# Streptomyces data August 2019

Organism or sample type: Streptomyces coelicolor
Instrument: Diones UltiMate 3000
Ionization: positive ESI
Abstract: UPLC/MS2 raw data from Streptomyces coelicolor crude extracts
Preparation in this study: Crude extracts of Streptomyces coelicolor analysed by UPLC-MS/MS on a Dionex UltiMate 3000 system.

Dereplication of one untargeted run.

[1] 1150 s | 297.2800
strong (over 20%) | 57.0711 [C4H9+],69.0711 [C5H9+],71.0867 [C5H11+],81.0711 [C6H9+],83.0867 [C6H11+],85.1025 [C6H13+],95.0866 [C7H11+],97.0658 [C6H9O+],97.1021 [C7H13+],107.0867 [C8H11+],109.1021 [C8H13+],111.1178 [C8H15+],121.1021 [C9H13+],135.1168 [C10H15+],149.1336 [C11H17+],232.9297,247.2431 [C18H31+],250.9399
Which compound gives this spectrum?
Composition C19H37O2+; not identified further. Estimated probability 1.00.

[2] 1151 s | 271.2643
strong (over 20%) | 57.0710 [C4H9+],69.0709 [C5H9+],71.0865 [C5H11+],83.0864 [C6H11+],103.0760 [C5H11O2+],117.0915 [C6H13O2+],271.2632 [C17H35O2+ precursor]
weak (up to 20%) | 55.0553 [C4H7+],73.0658 [C4H9O+],81.0708 [C6H9+],85.1020 [C6H13+],89.0603,95.0861 [C7H11+],97.1019 [C7H13+],109.1018 [C8H13+],121.1016 [C9H13+],125.0964 [C8H13O+],131.1073 [C7H15O2+]
What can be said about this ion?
Likely formula C17H34O2 ([M+H]+, ion C17H35O2+). Estimated probability 0.99.
Chance of each structure for C17H34O2 [M+H]+: Methyl hexadecanoate, CCCCCCCCCCCCCCCC(=O)OC 38% | none of these 62%

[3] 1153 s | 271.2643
strong (over 20%) | 57.0710 [C4H9+],71.0866 [C5H11+],103.0759 [C5H11O2+],117.0914 [C6H13O2+],271.2632 [C17H35O2+ precursor]
weak (up to 20%) | 55.0553 [C4H7+],69.0709 [C5H9+],81.0707 [C6H9+],83.0864 [C6H11+],85.1020 [C6H13+],95.0863 [C7H11+],97.0655 [C6H9O+],97.1018 [C7H13+],107.0862 [C8H11+],111.0810 [C7H11O+],121.1016 [C9H13+],131.1070 [C7H15O2+],135.1173 [C10H15+]
Identity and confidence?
Likely formula C17H34O2 ([M+H]+, ion C17H35O2+). Estimated probability 0.99.
Chance of each structure for C17H34O2 [M+H]+: Methyl hexadecanoate, CCCCCCCCCCCCCCCC(=O)OC 38% | none of these 62%

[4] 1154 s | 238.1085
strong (over 20%) | 120.0811 [C8H10N+],192.1021 [C11H14NO2+]
weak (up to 20%) | 166.0858
Best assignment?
Likely formula C12H15NO4 ([M+H]+, ion C12H16NO4+). Class: Carboxylic acids and derivatives. Estimated probability 1.00.
Chance of each structure for C12H15NO4 [M+H]+: N-lactoyl-phenylalanine, CC(O)C(=O)NC(Cc1ccccc1)C(=O)O 27% | none of these 73%

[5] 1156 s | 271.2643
strong (over 20%) | 57.0710 [C4H9+],69.0708 [C5H9+],71.0865 [C5H11+],103.0759 [C5H11O2+],271.2632 [C17H35O2+ precursor]
weak (up to 20%) | 55.0553 [C4H7+],73.0658 [C4H9O+],81.0707 [C6H9+],83.0863 [C6H11+],85.1021 [C6H13+],89.0604,95.0863 [C7H11+],97.0655 [C6H9O+],97.1020 [C7H13+],117.0914 [C6H13O2+],121.1015 [C9H13+],131.1068 [C7H15O2+],135.1170 [C10H15+]
Which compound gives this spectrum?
Likely formula C17H34O2 ([M+H]+, ion C17H35O2+). Estimated probability 0.99.
Chance of each structure for C17H34O2 [M+H]+: Methyl hexadecanoate, CCCCCCCCCCCCCCCC(=O)OC 38% | none of these 62%

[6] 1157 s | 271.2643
strong (over 20%) | 57.0710 [C4H9+],69.0709 [C5H9+],71.0865 [C5H11+],103.0760 [C5H11O2+],117.0915 [C6H13O2+],271.2632 [C17H35O2+ precursor]
weak (up to 20%) | 55.0553 [C4H7+],73.0657 [C4H9O+],81.0708 [C6H9+],83.0864 [C6H11+],85.1019 [C6H13+],89.0605,95.0860 [C7H11+],97.1019 [C7H13+],107.0860 [C8H11+],111.0810 [C7H11O+],131.1067 [C7H15O2+],135.1171 [C10H15+]
Annotation?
Likely formula C17H34O2 ([M+H]+, ion C17H35O2+). Estimated probability 0.99.
Chance of each structure for C17H34O2 [M+H]+: Methyl hexadecanoate, CCCCCCCCCCCCCCCC(=O)OC 38% | none of these 62%

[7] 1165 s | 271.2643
strong (over 20%) | 57.0710 [C4H9+],71.0865 [C5H11+],103.0759 [C5H11O2+],271.2631 [C17H35O2+ precursor]
weak (up to 20%) | 55.0553 [C4H7+],69.0708 [C5H9+],73.0657 [C4H9O+],81.0707 [C6H9+],83.0863 [C6H11+],85.1020 [C6H13+],89.0604,95.0863 [C7H11+],97.0654 [C6H9O+],97.1019 [C7H13+],109.1019 [C8H13+],117.0915 [C6H13O2+],131.1071 [C7H15O2+],135.1174 [C10H15+]
What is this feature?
Likely formula C17H34O2 ([M+H]+, ion C17H35O2+). Class: Fatty Acyls. Estimated probability 0.99.
Chance of each structure for C17H34O2 [M+H]+: Methyl hexadecanoate, CCCCCCCCCCCCCCCC(=O)OC 38% | none of these 62%

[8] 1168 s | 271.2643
strong (over 20%) | 57.0710 [C4H9+],71.0865 [C5H11+],103.0760 [C5H11O2+],117.0915 [C6H13O2+],271.2632 [C17H35O2+ precursor]
weak (up to 20%) | 55.0553 [C4H7+],69.0709 [C5H9+],73.0656 [C4H9O+],81.0709 [C6H9+],83.0865 [C6H11+],85.1020 [C6H13+],89.0605,95.0864 [C7H11+],97.0654 [C6H9O+],97.1019 [C7H13+],121.1014 [C9H13+],131.1069 [C7H15O2+],149.1328 [C11H17+]
What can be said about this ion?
Likely formula C17H34O2 ([M+H]+, ion C17H35O2+). Estimated probability 0.99.
Chance of each structure for C17H34O2 [M+H]+: Methyl hexadecanoate, CCCCCCCCCCCCCCCC(=O)OC 38% | none of these 62%

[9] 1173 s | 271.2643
strong (over 20%) | 57.0710 [C4H9+],71.0865 [C5H11+],103.0760 [C5H11O2+],117.0913 [C6H13O2+],271.2632 [C17H35O2+ precursor]
weak (up to 20%) | 55.0553 [C4H7+],69.0709 [C5H9+],81.0706 [C6H9+],83.0864 [C6H11+],85.1020 [C6H13+],95.0862 [C7H11+],97.0654 [C6H9O+],97.1018 [C7H13+],111.0808 [C7H11O+],121.1015 [C9H13+],125.0963 [C8H13O+],131.1070 [C7H15O2+],135.1173 [C10H15+]
Identity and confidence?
Likely formula C17H34O2 ([M+H]+, ion C17H35O2+). Class: Fatty Acyls. Estimated probability 0.99.
Chance of each structure for C17H34O2 [M+H]+: Methyl hexadecanoate, CCCCCCCCCCCCCCCC(=O)OC 38% | none of these 62%

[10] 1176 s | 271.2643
strong (over 20%) | 57.0710 [C4H9+],69.0709 [C5H9+],71.0865 [C5H11+],103.0759 [C5H11O2+],271.2632 [C17H35O2+ precursor]
weak (up to 20%) | 55.0554 [C4H7+],59.0501 [C3H7O+],81.0707 [C6H9+],83.0863 [C6H11+],85.1019 [C6H13+],89.0603,95.0860 [C7H11+],97.0655 [C6H9O+],97.1018 [C7H13+],111.0810 [C7H11O+],117.0912 [C6H13O2+],131.1067 [C7H15O2+],135.1169 [C10H15+]
What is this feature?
Likely formula C17H34O2 ([M+H]+, ion C17H35O2+). Estimated probability 0.99.
Chance of each structure for C17H34O2 [M+H]+: Methyl hexadecanoate, CCCCCCCCCCCCCCCC(=O)OC 38% | none of these 62%

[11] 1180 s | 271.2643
strong (over 20%) | 57.0710 [C4H9+],69.0708 [C5H9+],71.0865 [C5H11+],103.0759 [C5H11O2+],271.2632 [C17H35O2+ precursor]
weak (up to 20%) | 55.0552 [C4H7+],81.0708 [C6H9+],83.0863 [C6H11+],85.1020 [C6H13+],89.0604,95.0859 [C7H11+],97.1018 [C7H13+],107.0862 [C8H11+],117.0915 [C6H13O2+],121.1016 [C9H13+],131.1070 [C7H15O2+],135.1170 [C10H15+],149.1328 [C11H17+]
Which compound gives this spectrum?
Likely formula C17H34O2 ([M+H]+, ion C17H35O2+). Class: Fatty Acyls. Estimated probability 0.99.
Chance of each structure for C17H34O2 [M+H]+: Methyl hexadecanoate, CCCCCCCCCCCCCCCC(=O)OC 38% | none of these 62%

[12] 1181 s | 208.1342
strong (over 20%) | 208.1335 [C12H18NO2+ precursor]
weak (up to 20%) | 71.0502 [C4H7O+],82.8774,84.9605,102.9708,124.0760 [C7H10NO+],125.9869,138.0916 [C8H12NO+],143.9969,152.0709 [C8H10NO2+],166.0857,180.1383,190.1233 [C12H16NO+]
Which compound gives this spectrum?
Composition C12H18NO2+; not identified further. Estimated probability 0.94.

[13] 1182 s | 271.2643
strong (over 20%) | 57.0710 [C4H9+],69.0708 [C5H9+],71.0865 [C5H11+],103.0760 [C5H11O2+],117.0913 [C6H13O2+],271.2633 [C17H35O2+ precursor]
weak (up to 20%) | 55.0553 [C4H7+],73.0657 [C4H9O+],81.0705 [C6H9+],83.0864 [C6H11+],85.1019 [C6H13+],89.0605,95.0860 [C7H11+],97.1020 [C7H13+],111.0809 [C7H11O+],121.1014 [C9H13+],125.0963 [C8H13O+],131.1073 [C7H15O2+]
What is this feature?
Likely formula C17H34O2 ([M+H]+, ion C17H35O2+). Estimated probability 0.99.
Chance of each structure for C17H34O2 [M+H]+: Methyl hexadecanoate, CCCCCCCCCCCCCCCC(=O)OC 38% | none of these 62%

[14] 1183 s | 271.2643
strong (over 20%) | 57.0710 [C4H9+],69.0709 [C5H9+],71.0865 [C5H11+],83.0863 [C6H11+],103.0760 [C5H11O2+],117.0913 [C6H13O2+],271.2632 [C17H35O2+ precursor]
weak (up to 20%) | 55.0554 [C4H7+],81.0707 [C6H9+],85.1019 [C6H13+],89.0604,95.0861 [C7H11+],97.0655 [C6H9O+],97.1019 [C7H13+],111.0810 [C7H11O+],121.1014 [C9H13+],125.0965 [C8H13O+],131.1071 [C7H15O2+]
What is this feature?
Likely formula C17H34O2 ([M+H]+, ion C17H35O2+). Class: Fatty Acyls. Estimated probability 0.99.
Chance of each structure for C17H34O2 [M+H]+: Methyl hexadecanoate, CCCCCCCCCCCCCCCC(=O)OC 38% | none of these 62%

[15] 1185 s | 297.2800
strong (over 20%) | 57.0709 [C4H9+],69.0708 [C5H9+],71.0864 [C5H11+],81.0708 [C6H9+],83.0862 [C6H11+],85.1019 [C6H13+],95.0863 [C7H11+],97.1019 [C7H13+],111.1176 [C8H15+],121.1017 [C9H13+],135.1172 [C10H15+],149.1326 [C11H17+],163.1485 [C12H19+],177.1642,232.9277,247.2422,250.9393,265.2523
What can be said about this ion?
Composition C19H37O2+; not identified further. Class: Fatty Acyls. Estimated probability 1.00.

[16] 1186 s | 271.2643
strong (over 20%) | 57.0710 [C4H9+],69.0708 [C5H9+],71.0865 [C5H11+],83.0864 [C6H11+],103.0760 [C5H11O2+],117.0914 [C6H13O2+],271.2631 [C17H35O2+ precursor]
weak (up to 20%) | 55.0553 [C4H7+],81.0706 [C6H9+],85.1020 [C6H13+],89.0603,95.0863 [C7H11+],97.0653 [C6H9O+],97.1018 [C7H13+],111.0810 [C7H11O+],121.1014 [C9H13+],131.1069 [C7H15O2+],149.1328 [C11H17+]
What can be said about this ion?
Likely formula C17H34O2 ([M+H]+, ion C17H35O2+). Estimated probability 0.99.
Chance of each structure for C17H34O2 [M+H]+: Methyl hexadecanoate, CCCCCCCCCCCCCCCC(=O)OC 38% | none of these 62%

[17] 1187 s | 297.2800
strong (over 20%) | 57.0709 [C4H9+],69.0708 [C5H9+],71.0866 [C5H11+],81.0707 [C6H9+],83.0864 [C6H11+],95.0864 [C7H11+],97.1020 [C7H13+],107.0857 [C8H11+],109.1020 [C8H13+],111.1174 [C8H15+],121.1019 [C9H13+],123.1175 [C9H15+],135.1168 [C10H15+],149.1330 [C11H17+],163.1481 [C12H19+],232.9289,247.2416,250.9392
Identity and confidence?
Composition C19H37O2+; not identified further. Estimated probability 1.00.

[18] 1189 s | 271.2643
strong (over 20%) | 57.0709 [C4H9+],69.0708 [C5H9+],71.0864 [C5H11+],103.0760 [C5H11O2+],117.0914 [C6H13O2+],271.2632 [C17H35O2+ precursor]
weak (up to 20%) | 55.0552 [C4H7+],71.0500 [C4H7O+],81.0707 [C6H9+],83.0864 [C6H11+],85.1019 [C6H13+],89.0605,95.0862 [C7H11+],97.1017 [C7H13+],121.1015 [C9H13+],131.1068 [C7H15O2+],135.1173 [C10H15+],149.1325 [C11H17+]
Identity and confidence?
Likely formula C17H34O2 ([M+H]+, ion C17H35O2+). Class: Fatty Acyls. Estimated probability 0.99.
Chance of each structure for C17H34O2 [M+H]+: Methyl hexadecanoate, CCCCCCCCCCCCCCCC(=O)OC 38% | none of these 62%

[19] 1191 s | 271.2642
strong (over 20%) | 57.0710 [C4H9+],69.0709 [C5H9+],71.0865 [C5H11+],103.0759 [C5H11O2+],117.0914 [C6H13O2+],271.2632 [C17H35O2+ precursor]
weak (up to 20%) | 55.0553 [C4H7+],81.0707 [C6H9+],83.0864 [C6H11+],85.1020 [C6H13+],89.0603,95.0862 [C7H11+],97.0656 [C6H9O+],97.1019 [C7H13+],109.1016 [C8H13+],121.1015 [C9H13+],131.1069 [C7H15O2+],135.1168 [C10H15+]
What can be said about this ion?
Likely formula C17H34O2 ([M+H]+, ion C17H35O2+). Estimated probability 0.99.
Chance of each structure for C17H34O2 [M+H]+: Methyl hexadecanoate, CCCCCCCCCCCCCCCC(=O)OC 38% | none of these 62%

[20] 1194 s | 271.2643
strong (over 20%) | 57.0710 [C4H9+],69.0709 [C5H9+],71.0865 [C5H11+],103.0760 [C5H11O2+],117.0914 [C6H13O2+],271.2633 [C17H35O2+ precursor]
weak (up to 20%) | 55.0553 [C4H7+],73.0657 [C4H9O+],81.0709 [C6H9+],83.0864 [C6H11+],85.1020 [C6H13+],89.0604,95.0862 [C7H11+],97.0655 [C6H9O+],97.1019 [C7H13+],111.0808 [C7H11O+],131.1069 [C7H15O2+],135.1173 [C10H15+]
Identity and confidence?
Likely formula C17H34O2 ([M+H]+, ion C17H35O2+). Class: Fatty Acyls. Estimated probability 0.99.
Chance of each structure for C17H34O2 [M+H]+: Methyl hexadecanoate, CCCCCCCCCCCCCCCC(=O)OC 38% | none of these 62%

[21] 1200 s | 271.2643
strong (over 20%) | 57.0710 [C4H9+],69.0710 [C5H9+],71.0865 [C5H11+],83.0864 [C6H11+],103.0760 [C5H11O2+],117.0914 [C6H13O2+],271.2632 [C17H35O2+ precursor]
weak (up to 20%) | 55.0553 [C4H7+],73.0658 [C4H9O+],81.0707 [C6H9+],85.1020 [C6H13+],89.0605,95.0863 [C7H11+],97.0656 [C6H9O+],97.1020 [C7H13+],109.1016 [C8H13+],125.0968 [C8H13O+],131.1070 [C7H15O2+]
Best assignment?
Likely formula C17H34O2 ([M+H]+, ion C17H35O2+). Class: Fatty Acyls. Estimated probability 0.99.
Chance of each structure for C17H34O2 [M+H]+: Methyl hexadecanoate, CCCCCCCCCCCCCCCC(=O)OC 38% | none of these 62%

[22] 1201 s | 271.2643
strong (over 20%) | 57.0710 [C4H9+],71.0865 [C5H11+],103.0760 [C5H11O2+],117.0914 [C6H13O2+],271.2631 [C17H35O2+ precursor]
weak (up to 20%) | 55.0553 [C4H7+],69.0709 [C5H9+],81.0709 [C6H9+],83.0864 [C6H11+],85.1019 [C6H13+],89.0604,95.0863 [C7H11+],97.0654 [C6H9O+],97.1019 [C7H13+],111.0808 [C7H11O+],121.1016 [C9H13+],131.1070 [C7H15O2+],135.1169 [C10H15+]
What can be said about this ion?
Likely formula C17H34O2 ([M+H]+, ion C17H35O2+). Estimated probability 0.99.
Chance of each structure for C17H34O2 [M+H]+: Methyl hexadecanoate, CCCCCCCCCCCCCCCC(=O)OC 38% | none of these 62%

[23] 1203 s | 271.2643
strong (over 20%) | 57.0710 [C4H9+],69.0709 [C5H9+],71.0865 [C5H11+],103.0760 [C5H11O2+],117.0915 [C6H13O2+],271.2632 [C17H35O2+ precursor]
weak (up to 20%) | 55.0553 [C4H7+],81.0706 [C6H9+],83.0864 [C6H11+],85.1020 [C6H13+],89.0602,95.0862 [C7H11+],97.0654 [C6H9O+],97.1019 [C7H13+],107.0860 [C8H11+],111.0812 [C7H11O+],121.1015 [C9H13+],149.1328 [C11H17+]
Identity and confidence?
Likely formula C17H34O2 ([M+H]+, ion C17H35O2+). Estimated probability 0.99.
Chance of each structure for C17H34O2 [M+H]+: Methyl hexadecanoate, CCCCCCCCCCCCCCCC(=O)OC 38% | none of these 62%

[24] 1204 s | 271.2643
strong (over 20%) | 57.0710 [C4H9+],69.0709 [C5H9+],71.0865 [C5H11+],83.0864 [C6H11+],103.0759 [C5H11O2+],117.0915 [C6H13O2+],271.2632 [C17H35O2+ precursor]
weak (up to 20%) | 55.0553 [C4H7+],73.0656 [C4H9O+],81.0710 [C6H9+],85.1021 [C6H13+],95.0864 [C7H11+],97.0654 [C6H9O+],97.1017 [C7H13+],109.1014 [C8H13+],121.1014 [C9H13+],131.1068 [C7H15O2+],135.1169 [C10H15+]
What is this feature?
Likely formula C17H34O2 ([M+H]+, ion C17H35O2+). Class: Fatty Acyls. Estimated probability 0.99.
Chance of each structure for C17H34O2 [M+H]+: Methyl hexadecanoate, CCCCCCCCCCCCCCCC(=O)OC 38% | none of these 62%

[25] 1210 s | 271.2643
strong (over 20%) | 57.0710 [C4H9+],69.0709 [C5H9+],71.0865 [C5H11+],83.0864 [C6H11+],103.0760 [C5H11O2+],117.0914 [C6H13O2+],271.2632 [C17H35O2+ precursor]
weak (up to 20%) | 55.0553 [C4H7+],73.0657 [C4H9O+],81.0708 [C6H9+],85.1021 [C6H13+],95.0862 [C7H11+],97.0656 [C6H9O+],97.1018 [C7H13+],109.1018 [C8H13+],121.1016 [C9H13+],125.0967 [C8H13O+],131.1071 [C7H15O2+]
Which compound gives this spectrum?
Likely formula C17H34O2 ([M+H]+, ion C17H35O2+). Class: Fatty Acyls. Estimated probability 0.99.
Chance of each structure for C17H34O2 [M+H]+: Methyl hexadecanoate, CCCCCCCCCCCCCCCC(=O)OC 38% | none of these 62%

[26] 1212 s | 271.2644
strong (over 20%) | 57.0709 [C4H9+],71.0865 [C5H11+],103.0759 [C5H11O2+],117.0914 [C6H13O2+],271.2631 [C17H35O2+ precursor]
weak (up to 20%) | 55.0554 [C4H7+],69.0709 [C5H9+],73.0655 [C4H9O+],81.0705 [C6H9+],83.0863 [C6H11+],85.1020 [C6H13+],89.0605,95.0863 [C7H11+],97.1017 [C7H13+],109.1016 [C8H13+],121.1015 [C9H13+],125.0963 [C8H13O+],135.1168 [C10H15+]
Best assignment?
Composition C17H35O2+; not identified further. Estimated probability 1.00.

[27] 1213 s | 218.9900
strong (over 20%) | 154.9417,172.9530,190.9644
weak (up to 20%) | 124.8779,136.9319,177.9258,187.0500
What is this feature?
Not annotated.

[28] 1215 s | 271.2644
strong (over 20%) | 57.0710 [C4H9+],71.0865 [C5H11+],83.0864 [C6H11+],103.0759 [C5H11O2+],117.0914 [C6H13O2+],271.2632 [C17H35O2+ precursor]
weak (up to 20%) | 55.0553 [C4H7+],69.0708 [C5H9+],81.0709 [C6H9+],85.1020 [C6H13+],89.0605,97.0654 [C6H9O+],97.1019 [C7H13+],107.0859 [C8H11+],111.0809 [C7H11O+],121.1014 [C9H13+],131.1070 [C7H15O2+],135.1170 [C10H15+]
Best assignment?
Likely formula C17H34O2 ([M+H]+, ion C17H35O2+). Class: Fatty Acyls. Estimated probability 0.99.
Chance of each structure for C17H34O2 [M+H]+: Methyl hexadecanoate, CCCCCCCCCCCCCCCC(=O)OC 38% | none of these 62%

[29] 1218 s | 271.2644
strong (over 20%) | 57.0710 [C4H9+],71.0866 [C5H11+],103.0760 [C5H11O2+],117.0914 [C6H13O2+],271.2632 [C17H35O2+ precursor]
weak (up to 20%) | 55.0553 [C4H7+],59.0501 [C3H7O+],69.0709 [C5H9+],81.0707 [C6H9+],83.0864 [C6H11+],85.1020 [C6H13+],89.0605,95.0862 [C7H11+],97.0655 [C6H9O+],97.1017 [C7H13+],111.0809 [C7H11O+],131.1068 [C7H15O2+],135.1169 [C10H15+]
Which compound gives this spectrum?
Likely formula C17H34O2 ([M+H]+, ion C17H35O2+). Estimated probability 0.99.
Chance of each structure for C17H34O2 [M+H]+: Methyl hexadecanoate, CCCCCCCCCCCCCCCC(=O)OC 38% | none of these 62%
